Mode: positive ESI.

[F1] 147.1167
147.1168;100 (C11H15+ (precursor))
124.0149;16
123.9643;53
119.0855;53 (C9H11+ (C2H4 lost))
106.0731;4
105.9539;6
105.0699;67 (C8H9+ (C3H6 lost))
91.0542;25 (C7H7+ (C4H8 lost))
81.0701;4 (C6H9+ (C5H6 lost))
79.0544;5 (C6H7+ (C5H8 lost))
64.9277;9
55.0547;4 (C4H7+ (C7H8 lost))
Annotation: Ion formula C11H15+; adduct and structure open. RT = 308 s

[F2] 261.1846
261.1843;100 (C17H25O2+ (precursor))
243.1746;19 (C17H23O+ (H2O lost))
225.1645;10 (C17H21+ (2 H2O lost))
215.1432;7 (C15H19O+ (C2H6O lost))
201.1634;32 (C15H21+ (C2H4O2 lost))
199.1476;5 (C15H19+ (C2H6O2 lost))
183.1168;9 (C14H15+ (C3H10O2 lost))
173.0968;5 (C12H13O+ (C5H12O lost))
165.0903;5 (C10H13O2+ (C7H12 lost))
161.1324;29 (C12H17+ (C5H8O2 lost))
147.1169;28 (C11H15+ (C6H10O2 lost))
145.1017;15 (C11H13+ (C6H12O2 lost))
133.1012;21 (C10H13+ (C7H12O2 lost))
119.0856;30 (C9H11+ (C8H14O2 lost))
109.1008;8 (C8H13+ (C9H12O2 lost))
107.0857;15 (C8H11+ (C9H14O2 lost))
105.0697;8 (C8H9+ (C9H16O2 lost))
101.0596;9 (C5H9O2+ (C12H16 lost))
95.0855;18 (C7H11+ (C10H14O2 lost))
93.0697;10 (C7H9+ (C10H16O2 lost))
81.0701;19 (C6H9+ (C11H16O2 lost))
79.0541;5 (C6H7+ (C11H18O2 lost))
Annotation: Ion formula C17H25O2+; adduct and structure open. RT = 308 s

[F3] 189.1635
189.1635;100 (C14H21+ (precursor))
174.1038;1
161.1324;8 (C12H17+ (C2H4 lost))
149.0230;5
147.1166;13 (C11H15+ (C3H6 lost))
145.1010;2 (C11H13+ (C3H8 lost))
133.1011;29 (C10H13+ (C4H8 lost))
121.1012;6 (C9H13+ (C5H8 lost))
119.0854;10 (C9H11+ (C5H10 lost))
109.1013;9 (C8H13+ (C6H8 lost))
107.0855;27 (C8H11+ (C6H10 lost))
105.0699;10 (C8H9+ (C6H12 lost))
95.0855;32 (C7H11+ (C7H10 lost))
93.0699;15 (C7H9+ (C7H12 lost))
91.0541;6 (C7H7+ (C7H14 lost))
81.0700;18 (C6H9+ (C8H12 lost))
79.0546;5 (C6H7+ (C8H14 lost))
67.0544;2 (C5H7+ (C9H14 lost))
Annotation: Ion formula C14H21+; adduct and structure open. RT = 308 s

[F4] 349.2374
349.2373;100 (C21H33O4+ (precursor))
332.2295;10
331.2265;80 (C21H31O3+ (H2O lost))
331.1873;3
313.2153;6 (C21H29O2+ (2 H2O lost))
289.2160;6 (C19H29O2+ (C2H4O2 lost))
275.1630;5
271.2054;8 (C19H27O+ (C2H6O3 lost))
224.0598;6
121.1011;13 (C9H13+)
109.1011;7 (C8H13+)
107.0855;10 (C8H11+)
93.0699;6 (C7H9+)
Annotation: Likely formula C21H32O4 ([M+H]+, ion C21H33O4+). Class: Prenol lipids. RT = 310 s.
Structure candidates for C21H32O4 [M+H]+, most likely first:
Alfadolone, CC12CC(=O)C3C(CCC4CC(O)CCC43C)C1CCC2C(=O)CO, p=0.40
CC(=O)C1(O)CCC2C3CCC4CC(O)CCC4(C)C3C(=O)CC21C, p=0.06
something else, p=0.54

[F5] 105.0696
105.0699;100 (C8H9+ (precursor))
103.0542;16
97.0075;6
95.0490;2
79.0544;27 (C6H7+ (C2H2 lost))
64.9276;8
58.0654;2
53.0391;8 (C4H5+ (C4H4 lost))
Annotation: Ion formula C8H9+; adduct and structure open. RT = 311 s

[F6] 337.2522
337.2521;100 (C24H33O+ (precursor))
319.2429;24 (C24H31+ (H2O lost))
241.1593;5 (C17H21O+ (C7H12 lost))
234.1097;5
227.1439;6 (C16H19O+ (C8H14 lost))
213.1643;5 (C16H21+ (C8H12O lost))
201.1633;5 (C15H21+ (C9H12O lost))
199.1469;6
173.1320;6 (C13H17+ (C11H16O lost))
167.0679;5
159.1166;36 (C12H15+ (C12H18O lost))
154.0723;5
135.1167;7 (C10H15+)
123.0799;6 (C8H11O+)
121.1009;5 (C9H13+)
112.8967;5
107.0853;11 (C8H11+)
105.0701;5 (C8H9+)
95.0857;11 (C7H11+)
81.0701;7 (C6H9+)
75.0569;4
Annotation: Ion formula C24H33O+; adduct and structure open. Class: Steroids and steroid derivatives. RT = 315 s

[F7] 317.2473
317.2470;63 (C21H33O2+ (precursor))
299.2360;10 (C21H31O+ (H2O lost))
257.2264;27 (C19H29+ (C2H4O2 lost))
193.1227;5 (C12H17O2+ (C9H16 lost))
189.1633;11 (C14H21+ (C7H12O2 lost))
177.1634;16
175.1479;15 (C13H19+ (C8H14O2 lost))
163.1481;17 (C12H19+ (C9H14O2 lost))
161.1327;9 (C12H17+ (C9H16O2 lost))
149.1324;100 (C11H17+ (C10H16O2 lost))
147.1167;17 (C11H15+ (C10H18O2 lost))
135.1170;25 (C10H15+ (C11H18O2 lost))
133.1010;14 (C10H13+ (C11H20O2 lost))
123.1166;15 (C9H15+ (C12H18O2 lost))
121.1012;32 (C9H13+ (C12H20O2 lost))
119.0855;10 (C9H11+ (C12H22O2 lost))
109.1012;23 (C8H13+)
107.0854;38 (C8H11+)
105.0699;9 (C8H9+)
95.0855;39 (C7H11+)
93.0699;29 (C7H9+)
81.0698;21 (C6H9+)
Annotation: Level 3: related to the [M+H-2H2O]+ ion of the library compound, CC(CC(=O)O)C1CCC2C3CC(O)C4CC(O)CCC4(C)C3CCC12C, with -C2H2 (-26.0157 Da). (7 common, 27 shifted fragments) Ion formula C21H33O2+. The link is tentative. RT = 317 s

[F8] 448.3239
448.3250;18 (C27H46NO2S+ (precursor))
431.3163;6
430.3137;47 (C27H44NOS+ (H2O lost))
321.2576;8 (C24H33+ (C3H13NO2S lost))
201.1635;5 (C15H21+)
161.1320;8 (C12H17+)
149.1325;7 (C11H17+)
135.1164;5 (C10H15+)
133.1011;4 (C10H13+)
121.1011;5 (C9H13+)
92.0528;25 (C3H10NS+)
81.0699;4 (C6H9+)
75.0265;100 (C3H7S+)
Annotation: Best ion formula, uncertain: C27H46NO2S+. RT = 318 s.
Structure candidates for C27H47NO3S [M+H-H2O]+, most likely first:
CSCCNC(=O)CCC(C)C1CCC2C3C(O)CC4CC(O)CCC4(C)C3CCC12C, p=0.41
CSCCNC(=O)CCC(C)C1CCC2C3CCC4CC(O)CCC4(C)C3CC(O)C12C, p=0.05
something else, p=0.54

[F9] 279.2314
279.2316;100 (C18H31O2+ (precursor))
261.2210;25 (C18H29O+ (H2O lost))
161.1325;16 (C12H17+ (C6H14O2 lost))
147.1172;10 (C11H15+ (C7H16O2 lost))
137.1323;16 (C10H17+ (C8H14O2 lost))
135.1170;20 (C10H15+ (C8H16O2 lost))
123.1168;23 (C9H15+ (C9H16O2 lost))
121.1012;23 (C9H13+ (C9H18O2 lost))
119.0854;10 (C9H11+ (C9H20O2 lost))
109.1011;55 (C8H13+ (C10H18O2 lost))
107.0856;16 (C8H11+ (C10H20O2 lost))
97.1011;8 (C7H13+ (C11H18O2 lost))
95.0855;90 (C7H11+ (C11H20O2 lost))
93.0698;25 (C7H9+ (C11H22O2 lost))
85.0649;8 (C5H9O+ (C13H22O lost))
83.0856;17 (C6H11+ (C12H20O2 lost))
81.0699;96 (C6H9+ (C12H22O2 lost))
80.9480;27
79.0544;17 (C6H7+)
69.0702;17 (C5H9+)
67.0545;62 (C5H7+)
55.0546;9 (C4H7+)
Annotation: Ion formula C18H31O2+; adduct and structure open. Class: Fatty Acyls. RT = 318 s

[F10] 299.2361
299.2365;100 (C21H31O+ (precursor))
281.2255;50 (C21H29+ (H2O lost))
255.2111;8 (C19H27+ (C2H4O lost))
225.1633;11 (C17H21+ (C4H10O lost))
211.1486;11 (C16H19+ (C5H12O lost))
199.1480;10 (C15H19+ (C6H12O lost))
187.1483;9 (C14H19+ (C7H12O lost))
173.1326;9 (C13H17+ (C8H14O lost))
171.1162;7 (C13H15+ (C8H16O lost))
161.1322;9 (C12H17+ (C9H14O lost))
159.1167;29 (C12H15+ (C9H16O lost))
147.1169;10 (C11H15+ (C10H16O lost))
145.1008;13 (C11H13+ (C10H18O lost))
135.1168;9 (C10H15+ (C11H16O lost))
133.1009;13 (C10H13+ (C11H18O lost))
131.0851;8 (C10H11+ (C11H20O lost))
119.0852;10 (C9H11+ (C12H20O lost))
107.0854;10 (C8H11+ (C13H20O lost))
95.0855;9 (C7H11+)
93.0699;9 (C7H9+)
85.0649;7 (C5H9O+)
81.0701;10 (C6H9+)
Annotation: Ion formula C21H31O+; adduct and structure open. Class: Steroids and steroid derivatives. RT = 318 s

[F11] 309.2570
309.2570;100 (C23H33+ (precursor))
227.1787;8 (C17H23+ (C6H10 lost))
215.1796;14 (C16H23+ (C7H10 lost))
213.1640;7 (C16H21+ (C7H12 lost))
201.1634;10 (C15H21+ (C8H12 lost))
199.1486;7 (C15H19+ (C8H14 lost))
161.1324;7 (C12H17+ (C11H16 lost))
159.1168;6 (C12H15+ (C11H18 lost))
149.1325;24 (C11H17+ (C12H16 lost))
147.1165;9 (C11H15+ (C12H18 lost))
145.1010;51 (C11H13+ (C12H20 lost))
123.0442;2
121.1012;4 (C9H13+ (C14H20 lost))
119.0853;4 (C9H11+ (C14H22 lost))
109.1013;6 (C8H13+)
107.0854;5 (C8H11+)
105.0700;5 (C8H9+)
95.0857;5 (C7H11+)
93.0699;5 (C7H9+)
81.0702;5 (C6H9+)
Annotation: Ion formula C23H33+; adduct and structure open. Possibly formed in the source. RT = 323 s

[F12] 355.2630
355.2631;75 (C24H35O2+ (precursor))
337.2520;12 (C24H33O+ (H2O lost))
310.2606;15
309.2570;100 (C23H33+ (CH2O2 lost))
245.1532;5 (C16H21O2+ (C8H14 lost))
227.1790;7 (C17H23+ (C7H12O2 lost))
215.1795;6 (C16H23+ (C8H12O2 lost))
213.1636;8 (C16H21+ (C8H14O2 lost))
201.1635;6 (C15H21+ (C9H14O2 lost))
199.1480;13 (C15H19+ (C9H16O2 lost))
163.1482;6 (C12H19+ (C12H16O2 lost))
161.1325;7 (C12H17+ (C12H18O2 lost))
159.1169;8 (C12H15+ (C12H20O2 lost))
149.1324;27 (C11H17+)
147.1165;8 (C11H15+)
145.1011;61 (C11H13+)
121.1011;6 (C9H13+)
109.1011;8 (C8H13+)
107.0854;7 (C8H11+)
95.0855;7 (C7H11+)
93.0699;5 (C7H9+)
81.0700;6 (C6H9+)
Annotation: Ion formula C24H35O2+; adduct and structure open. RT = 324 s

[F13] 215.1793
215.1795;100 (C16H23+ (precursor))
187.1479;2 (C14H19+ (C2H4 lost))
173.1326;6 (C13H17+ (C3H6 lost))
159.1168;17 (C12H15+ (C4H8 lost))
151.9373;2
147.1165;4 (C11H15+ (C5H8 lost))
145.1013;11 (C11H13+ (C5H10 lost))
135.1164;2 (C10H15+ (C6H8 lost))
133.1011;16 (C10H13+ (C6H10 lost))
131.0851;5 (C10H11+ (C6H12 lost))
121.1009;8 (C9H13+ (C7H10 lost))
119.0856;10 (C9H11+ (C7H12 lost))
109.1011;4 (C8H13+ (C8H10 lost))
107.0854;9 (C8H11+ (C8H12 lost))
105.0698;9 (C8H9+ (C8H14 lost))
95.0856;9 (C7H11+ (C9H12 lost))
93.0698;2 (C7H9+ (C9H14 lost))
91.0540;1 (C7H7+ (C9H16 lost))
81.0700;4 (C6H9+ (C10H14 lost))
72.8824;1
67.0545;1 (C5H7+ (C11H16 lost))
52.0398;1
Annotation: Ion formula C16H23+; adduct and structure open. RT = 343 s

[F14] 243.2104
243.2104;100 (C18H27+ (precursor))
225.1646;2
215.1781;2
201.1637;6 (C15H21+ (C3H6 lost))
187.1481;11 (C14H19+ (C4H8 lost))
173.1320;6 (C13H17+ (C5H10 lost))
161.1324;11 (C12H17+ (C6H10 lost))
159.1168;5 (C12H15+ (C6H12 lost))
149.1323;10 (C11H17+ (C7H10 lost))
148.1200;2
147.1168;17 (C11H15+ (C7H12 lost))
145.1009;5 (C11H13+ (C7H14 lost))
135.1166;15 (C10H15+ (C8H12 lost))
133.1008;10 (C10H13+ (C8H14 lost))
121.1009;7 (C9H13+ (C9H14 lost))
119.0853;5 (C9H11+ (C9H16 lost))
109.1011;8 (C8H13+ (C10H14 lost))
107.0854;8 (C8H11+ (C10H16 lost))
105.0697;5 (C8H9+ (C10H18 lost))
95.0856;12 (C7H11+ (C11H16 lost))
93.0699;5 (C7H9+ (C11H18 lost))
81.0699;11 (C6H9+ (C12H18 lost))
Annotation: Ion formula C18H27+; adduct and structure open. RT = 343 s

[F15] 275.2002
275.2003;100 (C18H27O2+ (precursor))
257.1909;8
239.1812;8
215.1800;21 (C16H23+ (C2H4O2 lost))
202.0338;6
193.1221;10 (C12H17O2+ (C6H10 lost))
179.1065;7 (C11H15O2+ (C7H12 lost))
175.1471;10 (C13H19+ (C5H8O2 lost))
167.1070;7 (C10H15O2+ (C8H12 lost))
161.1332;29 (C12H17+ (C6H10O2 lost))
159.1174;7 (C12H15+ (C6H12O2 lost))
147.1169;46 (C11H15+ (C7H12O2 lost))
135.1172;26 (C10H15+ (C8H12O2 lost))
133.1018;22 (C10H13+ (C8H14O2 lost))
121.1015;9 (C9H13+ (C9H14O2 lost))
119.0859;7 (C9H11+ (C9H16O2 lost))
109.1016;9 (C8H13+ (C10H14O2 lost))
107.0853;32 (C8H11+ (C10H16O2 lost))
105.0702;25 (C8H9+ (C10H18O2 lost))
95.0860;21 (C7H11+ (C11H16O2 lost))
93.0701;25 (C7H9+ (C11H18O2 lost))
81.0702;21 (C6H9+ (C12H18O2 lost))
Annotation: Ion formula C18H27O2+; adduct and structure open. RT = 343 s

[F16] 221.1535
221.1532;67 (C14H21O2+ (precursor))
203.1425;32 (C14H19O+ (H2O lost))
185.1325;15 (C14H17+ (2 H2O lost))
175.1483;18 (C13H19+ (CH2O2 lost))
175.1118;7 (C12H15O+ (C2H6O lost))
165.0907;7 (C10H13O2+ (C4H8 lost))
161.1324;100 (C12H17+ (C2H4O2 lost))
161.0961;7 (C11H13O+ (C3H8O lost))
159.1166;19 (C12H15+ (C2H6O2 lost))
156.9695;27
147.0811;6 (C10H11O+ (C4H10O lost))
138.9591;11
133.1011;14 (C10H13+ (C4H8O2 lost))
121.1010;10 (C9H13+ (C5H8O2 lost))
119.0853;21 (C9H11+ (C5H10O2 lost))
107.0855;35 (C8H11+ (C6H10O2 lost))
105.0700;18 (C8H9+ (C6H12O2 lost))
95.0858;8 (C7H11+ (C7H10O2 lost))
93.0698;15 (C7H9+ (C7H12O2 lost))
81.0699;10 (C6H9+ (C8H12O2 lost))
Annotation: Ion formula C14H21O2+; adduct and structure open. RT = 344 s

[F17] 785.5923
358.2815;14
357.2786;100 (C24H37O2+)
339.2679;18 (C24H35O+)
243.2120;4
221.1526;4 (C14H21O2+)
215.1792;5 (C16H23+)
195.1373;4 (C12H19O2+)
135.1171;10 (C10H15+)
81.0698;4 (C6H9+)
Annotation: Ion formula C48H81O8+; adduct and structure open. Class: Steroids and steroid derivatives. RT = 345 s.
Structure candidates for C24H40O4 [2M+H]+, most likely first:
Deoxycholic acid, CC(CCC(=O)O)C1CCC2C3CCC4CC(O)CCC4(C)C3CC(O)C12C, p=0.30
ChenoDeoxyCholic acid, CC(CCC(=O)O)C1CCC2C3C(O)CC4CC(O)CCC4(C)C3CCC12C, p=0.13
Hyodeoxycholic acid, CC(CCC(=O)O)C1CCC2C3CC(O)C4CC(O)CCC4(C)C3CCC12C, p=0.05
CC(CCC(=O)O)C1CCC2C3CCC4CC(O)CCC4(C)C3C(O)CC12C, p=0.04
1beta,3alpha-Dihydroxy-5beta-cholan-24-oic Acid, CC(CCC(=O)O)C1CCC2C3CCC4CC(O)CC(O)C4(C)C3CCC12C, p=0.03
something else, p=0.45

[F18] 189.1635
189.1635;100 (C14H21+ (precursor))
161.1325;11 (C12H17+ (C2H4 lost))
156.0936;2
149.0237;9
147.1169;18 (C11H15+ (C3H6 lost))
146.1040;2
145.1015;2 (C11H13+ (C3H8 lost))
133.1012;28 (C10H13+ (C4H8 lost))
121.1006;3 (C9H13+ (C5H8 lost))
119.0855;16 (C9H11+ (C5H10 lost))
109.1011;3 (C8H13+ (C6H8 lost))
107.0852;20 (C8H11+ (C6H10 lost))
105.0699;17 (C8H9+ (C6H12 lost))
95.0857;22 (C7H11+ (C7H10 lost))
93.0699;12 (C7H9+ (C7H12 lost))
91.0541;2 (C7H7+ (C7H14 lost))
81.0701;14 (C6H9+ (C8H12 lost))
69.8857;2
67.0547;2 (C5H7+ (C9H14 lost))
57.0891;2
Annotation: Ion formula C14H21+; adduct and structure open. RT = 347 s

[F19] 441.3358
423.3235;9
247.1690;21 (C16H23O2+ (C13H22O lost))
233.1533;100 (C15H21O2+)
203.1796;11 (C15H23+)
201.1637;36 (C15H21+)
189.1640;32 (C14H21+)
187.1479;82 (C14H19+)
177.1638;36 (C13H21+)
175.1482;24 (C13H19+)
173.1323;24 (C13H17+)
163.1478;9 (C12H19+)
161.1319;15 (C12H17+)
159.1166;26 (C12H15+)
147.1165;10 (C11H15+)
145.1012;26 (C11H13+)
135.1168;9 (C10H15+)
121.1011;22 (C9H13+)
119.0853;18 (C9H11+)
109.1011;19 (C8H13+)
107.0857;22 (C8H11+)
95.0854;24 (C7H11+)
81.0699;10 (C6H9+)
Annotation: Ion formula C29H45O3+; adduct and structure open. Class: Prenol lipids. RT = 347 s

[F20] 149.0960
149.0961;100 (C10H13O+ (precursor))
123.0807;1 (C8H11O+ (C2H2 lost))
121.1010;18 (C9H13+ (CO lost))
121.0283;2
119.0854;1 (C9H11+ (CH2O lost))
107.0853;4 (C8H11+ (C2H2O lost))
105.0698;8 (C8H9+ (C2H4O lost))
105.0334;5 (C7H5O+ (C3H8 lost))
94.0731;1
93.0699;16 (C7H9+ (C3H4O lost))
91.0541;3 (C7H7+ (C3H6O lost))
81.0699;3 (C6H9+ (C4H4O lost))
79.0543;5 (C6H7+ (C4H6O lost))
Annotation: Ion formula C10H13O+; adduct and structure open. RT = 349 s

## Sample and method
Species: Rattus
Mass spectrometer: Q Exactive
Preparation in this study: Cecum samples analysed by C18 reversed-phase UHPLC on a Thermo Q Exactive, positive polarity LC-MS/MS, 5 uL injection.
Material: cecum
Method: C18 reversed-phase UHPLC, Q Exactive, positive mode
Dataset: SEED - Rat Cecum
Tags: SEED, CMI, rat, cecum
MassIVE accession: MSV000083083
